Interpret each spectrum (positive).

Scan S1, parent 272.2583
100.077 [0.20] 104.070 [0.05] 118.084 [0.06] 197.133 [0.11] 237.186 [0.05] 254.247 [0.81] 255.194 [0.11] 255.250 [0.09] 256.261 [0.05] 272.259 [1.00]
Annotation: Ion formula C16H34NO2+; adduct and structure open. (p = 1.00). tR 6.3 min.
Assigned peaks: 104.070 C4H10NO2+; 254.247 C16H32NO+ (loss of H2O); 272.259 precursor

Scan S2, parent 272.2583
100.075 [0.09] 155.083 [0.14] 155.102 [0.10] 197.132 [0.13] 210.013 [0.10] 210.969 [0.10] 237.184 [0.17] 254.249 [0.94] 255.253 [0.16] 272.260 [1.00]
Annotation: Ion formula C16H34NO2+; adduct and structure open. (p = 0.99). tR 6.3 min.
Assigned peaks: 100.075 C5H10NO+; 254.249 C16H32NO+ (loss of H2O); 272.260 precursor

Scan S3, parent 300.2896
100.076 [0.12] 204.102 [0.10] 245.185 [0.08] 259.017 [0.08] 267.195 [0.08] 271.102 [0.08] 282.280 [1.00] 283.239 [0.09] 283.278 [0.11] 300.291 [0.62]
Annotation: Ion formula C18H38NO2+; adduct and structure open. (p = 1.00). tR 7.2 min.
Assigned peaks: 100.076 C5H10NO+; 282.280 C18H36NO+ (loss of H2O); 300.291 precursor

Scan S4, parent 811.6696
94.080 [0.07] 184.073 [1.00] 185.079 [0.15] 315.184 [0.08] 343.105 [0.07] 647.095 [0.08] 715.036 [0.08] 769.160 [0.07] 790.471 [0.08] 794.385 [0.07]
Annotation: Lipid: SM 42:3;O2 (C47H91N2O6P, [M+H]+). tR 7.6 min.
Assigned peaks: 184.073 C5H15NO4P+

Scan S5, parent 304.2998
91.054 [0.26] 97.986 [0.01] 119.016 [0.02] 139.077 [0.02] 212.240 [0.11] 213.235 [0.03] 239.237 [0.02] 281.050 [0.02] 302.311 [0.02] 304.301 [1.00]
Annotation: Ion formula C21H38N+; adduct and structure open. Class: Benzene and substituted derivatives. (p = 1.00). tR 7.7 min.
Assigned peaks: 91.054 C7H7+; 304.301 precursor

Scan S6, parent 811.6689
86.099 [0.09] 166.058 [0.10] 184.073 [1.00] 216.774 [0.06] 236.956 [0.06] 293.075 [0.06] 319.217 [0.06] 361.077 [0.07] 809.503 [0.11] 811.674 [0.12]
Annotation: Lipid: SM 42:3;O2 (C47H91N2O6P, [M+H]+). tR 7.9 min.
Assigned peaks: 184.073 C5H15NO4P+; 319.217 C22H27N2+; 811.674 precursor

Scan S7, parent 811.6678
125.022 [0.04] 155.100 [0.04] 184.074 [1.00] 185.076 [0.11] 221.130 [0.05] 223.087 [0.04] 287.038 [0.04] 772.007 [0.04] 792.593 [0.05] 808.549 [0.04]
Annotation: Level 3: SM 42:3;O2 | C47H91N2O6P | [M+H]+. tR 8.1 min.
Assigned peaks: 184.074 C5H15NO4P+; 221.130 C10H22O3P+; 223.087 C14H11N2O+

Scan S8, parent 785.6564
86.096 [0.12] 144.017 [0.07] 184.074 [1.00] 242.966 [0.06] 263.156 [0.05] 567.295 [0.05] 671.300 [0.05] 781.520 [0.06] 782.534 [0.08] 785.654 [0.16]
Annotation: Level 3: SM 40:2;O2 | C45H89N2O6P | [M+H]+. tR 8.1 min.
Assigned peaks: 86.096 C5H12N+; 184.074 C5H15NO4P+; 785.654 precursor

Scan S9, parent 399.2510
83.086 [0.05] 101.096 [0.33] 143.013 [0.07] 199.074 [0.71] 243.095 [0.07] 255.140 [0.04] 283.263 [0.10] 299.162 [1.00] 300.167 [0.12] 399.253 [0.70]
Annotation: Formula C18H39O7P, ion [M+H]+. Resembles Tri(butoxyethyl)phosphate (C(C)CCOCCOP(=O)(OCCOCCCC)OCCOCCCC) but not peak for peak; possibly an isomer. Class: Organic acids and derivatives / Organic phosphoric acids and derivatives. tR 8.3 min.
Assigned peaks: 83.086 C6H11+; 101.096 C6H13O+; 199.074 C6H16O5P+; 299.162 C12H28O6P+; 399.253 precursor

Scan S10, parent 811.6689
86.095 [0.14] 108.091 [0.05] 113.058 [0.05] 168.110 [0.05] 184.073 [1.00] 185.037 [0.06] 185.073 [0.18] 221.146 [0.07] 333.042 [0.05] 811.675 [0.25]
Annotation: [M+H]+ of SM 42:3;O2, C47H91N2O6P (rule-based lipid annotation). tR 8.3 min.
Assigned peaks: 184.073 C5H15NO4P+; 185.037 C8H10O3P+; 811.675 precursor

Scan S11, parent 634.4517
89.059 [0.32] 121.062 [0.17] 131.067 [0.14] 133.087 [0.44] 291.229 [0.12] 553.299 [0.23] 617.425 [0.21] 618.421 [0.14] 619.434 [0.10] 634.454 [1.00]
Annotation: Ion formula C33H64NO10+; adduct and structure open. Class: Phenol ethers. (p = 1.00). tR 8.7 min.
Assigned peaks: 89.059 C4H9O2+; 133.087 C6H13O3+; 617.425 C33H61O10+ (loss of NH3); 618.421 C32H60NO10+ (loss of CH4); 634.454 precursor

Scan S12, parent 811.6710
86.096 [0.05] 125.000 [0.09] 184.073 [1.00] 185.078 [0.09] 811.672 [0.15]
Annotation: [M+H]+ of SM 42:3;O2, C47H91N2O6P (rule-based lipid annotation). Only the total of carbons and double bonds is known. tR 8.9 min.
Assigned peaks: 86.096 C5H12N+; 125.000 C2H6O4P+; 184.073 C5H15NO4P+; 811.672 precursor

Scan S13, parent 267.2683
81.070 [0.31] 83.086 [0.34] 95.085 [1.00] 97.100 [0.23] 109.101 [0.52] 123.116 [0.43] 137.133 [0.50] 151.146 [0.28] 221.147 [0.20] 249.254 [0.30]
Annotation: Ion formula C18H35O+; adduct and structure open. (p = 1.00). tR 9.2 min.
Assigned peaks: 81.070 C6H9+; 83.086 C6H11+; 95.085 C7H11+; 109.101 C8H13+; 137.133 C10H17+

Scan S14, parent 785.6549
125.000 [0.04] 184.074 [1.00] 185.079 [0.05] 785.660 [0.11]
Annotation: [M+H]+ of SM 40:2;O2, C45H89N2O6P (rule-based lipid annotation). tR 9.2 min.
Assigned peaks: 184.074 C5H15NO4P+; 785.660 precursor

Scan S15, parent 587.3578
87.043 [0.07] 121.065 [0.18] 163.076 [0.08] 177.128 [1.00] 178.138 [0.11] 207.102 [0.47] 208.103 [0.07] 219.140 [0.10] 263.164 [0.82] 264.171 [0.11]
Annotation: [M+H]+ of C34H50O8; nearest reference Cc1cc(CCC(=O)OCCOCCOCCOC(=O)CCc2cc(C)c(O)c(C(C)(C)C)c2)cc(C(C)(C)C)c1O, or a close isomer. tR 9.3 min.
Assigned peaks: 87.043 C4H7O2+; 121.065 C8H9O+; 163.076 C10H11O2+; 177.128 C12H17O+; 207.102 C12H15O3+; 263.164 C16H23O3+

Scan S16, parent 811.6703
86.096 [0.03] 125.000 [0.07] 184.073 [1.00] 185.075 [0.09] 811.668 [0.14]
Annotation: sphingomyelin; SM 42:3;O2; C47H91N2O6P; [M+H]+. tR 9.4 min.
Assigned peaks: 125.000 C2H6O4P+; 184.073 C5H15NO4P+; 811.668 precursor

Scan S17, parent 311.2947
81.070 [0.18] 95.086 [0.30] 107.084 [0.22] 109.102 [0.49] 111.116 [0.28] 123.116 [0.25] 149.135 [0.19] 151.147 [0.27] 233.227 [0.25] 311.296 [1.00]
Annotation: Ion formula C20H39O2+; adduct and structure open. (p = 1.00). tR 9.7 min.
Assigned peaks: 81.070 C6H9+; 95.086 C7H11+; 109.102 C8H13+; 111.116 C8H15+; 123.116 C9H15+; 151.147 C11H19+; 233.227 C17H29+ (loss of C3H10O2); 311.296 precursor

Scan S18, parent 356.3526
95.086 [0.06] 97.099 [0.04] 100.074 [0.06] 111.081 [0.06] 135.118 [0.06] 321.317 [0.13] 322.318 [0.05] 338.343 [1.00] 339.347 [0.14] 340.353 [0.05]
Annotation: Likely formula C22H45NO2 ([M+H]+, ion C22H46NO2+). Class: Fatty Acyls. (p = 0.83). tR 9.8 min.
Assigned peaks: 95.086 C7H11+; 111.081 C7H11O+; 321.317 C22H41O+ (loss of H2O + NH3); 338.343 C22H44NO+ (loss of H2O)

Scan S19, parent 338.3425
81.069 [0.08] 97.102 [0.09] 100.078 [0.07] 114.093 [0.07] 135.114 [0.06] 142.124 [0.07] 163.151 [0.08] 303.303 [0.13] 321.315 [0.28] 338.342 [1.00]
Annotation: Ion formula C22H44NO+; adduct and structure open. (p = 0.99). tR 9.8 min.
Assigned peaks: 81.069 C6H9+; 97.102 C7H13+; 303.303 C22H39+ (loss of H2O + NH3); 321.315 C22H41O+ (loss of NH3); 338.342 precursor

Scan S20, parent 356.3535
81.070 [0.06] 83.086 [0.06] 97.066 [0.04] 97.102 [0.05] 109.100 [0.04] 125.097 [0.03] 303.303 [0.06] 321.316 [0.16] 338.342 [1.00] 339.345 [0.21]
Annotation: Likely formula C22H45NO2 ([M+H]+, ion C22H46NO2+). Class: Fatty Acyls. (p = 0.86). tR 9.8 min.
Assigned peaks: 81.070 C6H9+; 83.086 C6H11+; 97.102 C7H13+; 303.303 C22H39+ (loss of 2 H2O + NH3); 321.316 C22H41O+ (loss of H2O + NH3); 338.342 C22H44NO+ (loss of H2O)

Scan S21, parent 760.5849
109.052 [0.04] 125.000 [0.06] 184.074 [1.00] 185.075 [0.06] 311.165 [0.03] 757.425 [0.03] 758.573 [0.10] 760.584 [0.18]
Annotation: Lipid: PC 34:1 (C42H82NO8P, [M+H]+). Only the total of carbons and double bonds is known. tR 9.9 min.
Assigned peaks: 125.000 C2H6O4P+; 184.074 C5H15NO4P+; 760.584 precursor

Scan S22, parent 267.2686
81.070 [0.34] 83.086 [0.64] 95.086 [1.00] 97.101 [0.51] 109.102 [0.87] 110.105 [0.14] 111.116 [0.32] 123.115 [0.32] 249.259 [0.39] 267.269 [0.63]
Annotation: Ion formula C18H35O+; adduct and structure open. (p = 1.00). tR 10.1 min.
Assigned peaks: 81.070 C6H9+; 83.086 C6H11+; 95.086 C7H11+; 97.101 C7H13+; 109.102 C8H13+; 111.116 C8H15+; 267.269 precursor

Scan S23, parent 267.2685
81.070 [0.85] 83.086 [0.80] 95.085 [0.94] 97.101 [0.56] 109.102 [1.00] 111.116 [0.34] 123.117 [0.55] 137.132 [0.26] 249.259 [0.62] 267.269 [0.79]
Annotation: Ion formula C18H35O+; adduct and structure open. (p = 1.00). tR 10.1 min.
Assigned peaks: 81.070 C6H9+; 83.086 C6H11+; 95.085 C7H11+; 97.101 C7H13+; 109.102 C8H13+; 111.116 C8H15+; 123.117 C9H15+; 137.132 C10H17+; 249.259 C18H33+ (loss of H2O); 267.269 precursor

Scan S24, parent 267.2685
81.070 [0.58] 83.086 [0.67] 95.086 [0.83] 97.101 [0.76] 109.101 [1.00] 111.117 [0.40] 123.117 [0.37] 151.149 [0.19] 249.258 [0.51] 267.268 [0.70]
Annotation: Ion formula C18H35O+; adduct and structure open. (p = 1.00). tR 10.1 min.
Assigned peaks: 81.070 C6H9+; 83.086 C6H11+; 95.086 C7H11+; 97.101 C7H13+; 109.101 C8H13+; 111.117 C8H15+; 123.117 C9H15+; 151.149 C11H19+; 249.258 C18H33+ (loss of H2O); 267.268 precursor

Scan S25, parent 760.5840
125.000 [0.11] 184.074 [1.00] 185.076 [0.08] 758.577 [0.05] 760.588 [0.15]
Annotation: Lipid: PC 34:1 (C42H82NO8P, [M+H]+). tR 10.3 min.
Assigned peaks: 125.000 C2H6O4P+; 184.074 C5H15NO4P+; 760.588 precursor

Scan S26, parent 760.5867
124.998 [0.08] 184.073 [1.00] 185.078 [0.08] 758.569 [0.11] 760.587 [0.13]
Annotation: [M+H]+ of PC 34:1, C42H82NO8P (rule-based lipid annotation). tR 10.4 min.
Assigned peaks: 184.073 C5H15NO4P+; 760.587 precursor

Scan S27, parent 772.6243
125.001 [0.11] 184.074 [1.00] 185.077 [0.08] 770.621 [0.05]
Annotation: Lipid: PC O-36:2 (C44H86NO7P, [M+H]+). tR 10.8 min.
Assigned peaks: 125.001 C2H6O4P+; 184.074 C5H15NO4P+

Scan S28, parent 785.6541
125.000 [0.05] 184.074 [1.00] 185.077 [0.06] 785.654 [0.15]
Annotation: SM 40:2;O2, C45H89N2O6P, [M+H]+; sphingomyelin by its class-specific fragments. tR 10.9 min.
Assigned peaks: 125.000 C2H6O4P+; 184.074 C5H15NO4P+; 785.654 precursor

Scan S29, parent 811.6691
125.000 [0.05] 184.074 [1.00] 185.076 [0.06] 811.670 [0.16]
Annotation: sphingomyelin; SM 42:3;O2; C47H91N2O6P; [M+H]+. tR 11.1 min.
Assigned peaks: 125.000 C2H6O4P+; 184.074 C5H15NO4P+; 811.670 precursor

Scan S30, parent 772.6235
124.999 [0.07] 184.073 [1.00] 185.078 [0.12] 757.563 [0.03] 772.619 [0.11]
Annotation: Level 3: PC O-36:2 | C44H86NO7P | [M+H]+. Sum composition; the individual chains are not resolved. tR 11.1 min.
Assigned peaks: 124.999 C2H6O4P+; 184.073 C5H15NO4P+; 772.619 precursor

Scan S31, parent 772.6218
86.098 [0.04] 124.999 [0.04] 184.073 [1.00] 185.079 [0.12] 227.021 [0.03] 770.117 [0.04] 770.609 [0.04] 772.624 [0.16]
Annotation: [M+H]+ of PC O-36:2, C44H86NO7P (rule-based lipid annotation). tR 11.2 min.
Assigned peaks: 184.073 C5H15NO4P+; 772.624 precursor

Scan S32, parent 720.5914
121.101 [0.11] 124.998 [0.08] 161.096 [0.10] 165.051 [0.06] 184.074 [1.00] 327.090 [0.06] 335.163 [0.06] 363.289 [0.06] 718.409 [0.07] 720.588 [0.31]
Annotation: Lipid: PC O-32:0 (C40H82NO7P, [M+H]+). Only the total of carbons and double bonds is known. tR 11.2 min.
Assigned peaks: 121.101 C9H13+; 161.096 C11H13O+; 184.074 C5H15NO4P+; 363.289 C23H39O3+; 720.588 precursor

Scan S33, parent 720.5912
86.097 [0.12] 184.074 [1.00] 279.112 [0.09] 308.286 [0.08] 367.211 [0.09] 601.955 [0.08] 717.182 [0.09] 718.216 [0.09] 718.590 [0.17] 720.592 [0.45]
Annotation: ether phosphatidylcholine; PC O-32:0; C40H82NO7P; [M+H]+. Sum composition; the individual chains are not resolved. tR 11.4 min.
Assigned peaks: 86.097 C5H12N+; 184.074 C5H15NO4P+; 720.592 precursor

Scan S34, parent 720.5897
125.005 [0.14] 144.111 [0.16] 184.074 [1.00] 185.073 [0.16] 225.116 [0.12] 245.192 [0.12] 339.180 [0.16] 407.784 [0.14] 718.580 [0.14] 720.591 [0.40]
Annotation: [M+H]+ of PC O-32:0, C40H82NO7P (rule-based lipid annotation). tR 11.4 min.
Assigned peaks: 184.074 C5H15NO4P+; 720.591 precursor

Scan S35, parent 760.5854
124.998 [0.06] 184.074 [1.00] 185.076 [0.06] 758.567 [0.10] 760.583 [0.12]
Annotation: phosphatidylcholine; PC 34:1; C42H82NO8P; [M+H]+. tR 11.5 min.
Assigned peaks: 184.074 C5H15NO4P+; 760.583 precursor

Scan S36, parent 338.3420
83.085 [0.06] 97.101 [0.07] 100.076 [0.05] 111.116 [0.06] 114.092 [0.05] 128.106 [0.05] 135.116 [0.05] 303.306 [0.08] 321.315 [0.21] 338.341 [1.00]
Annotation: Likely formula C22H43NO ([M+H]+, ion C22H44NO+). Class: Fatty Acyls. (p = 0.97). tR 11.8 min.
Assigned peaks: 83.085 C6H11+; 97.101 C7H13+; 100.076 C5H10NO+; 111.116 C8H15+; 114.092 C6H12NO+; 128.106 C7H14NO+; 135.116 C10H15+; 321.315 C22H41O+ (loss of NH3); 338.341 precursor

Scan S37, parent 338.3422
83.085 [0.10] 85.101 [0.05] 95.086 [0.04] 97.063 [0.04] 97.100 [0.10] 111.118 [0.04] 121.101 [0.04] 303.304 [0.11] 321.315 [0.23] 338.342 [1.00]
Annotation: Likely formula C22H43NO ([M+H]+, ion C22H44NO+). Class: Fatty Acyls. (p = 0.97). tR 11.8 min.
Assigned peaks: 83.085 C6H11+; 85.101 C6H13+; 95.086 C7H11+; 97.100 C7H13+; 121.101 C9H13+; 303.304 C22H39+ (loss of H2O + NH3); 321.315 C22H41O+ (loss of NH3); 338.342 precursor

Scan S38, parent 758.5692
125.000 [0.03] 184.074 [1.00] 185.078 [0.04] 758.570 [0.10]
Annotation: [M+H]+ of PC 34:2, C42H80NO8P (rule-based lipid annotation). tR 12.2 min.
Assigned peaks: 184.074 C5H15NO4P+; 758.570 precursor

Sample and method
Acquired on: maXis 4G
Run type: blank
Dataset: Nobel twin study blood plasma
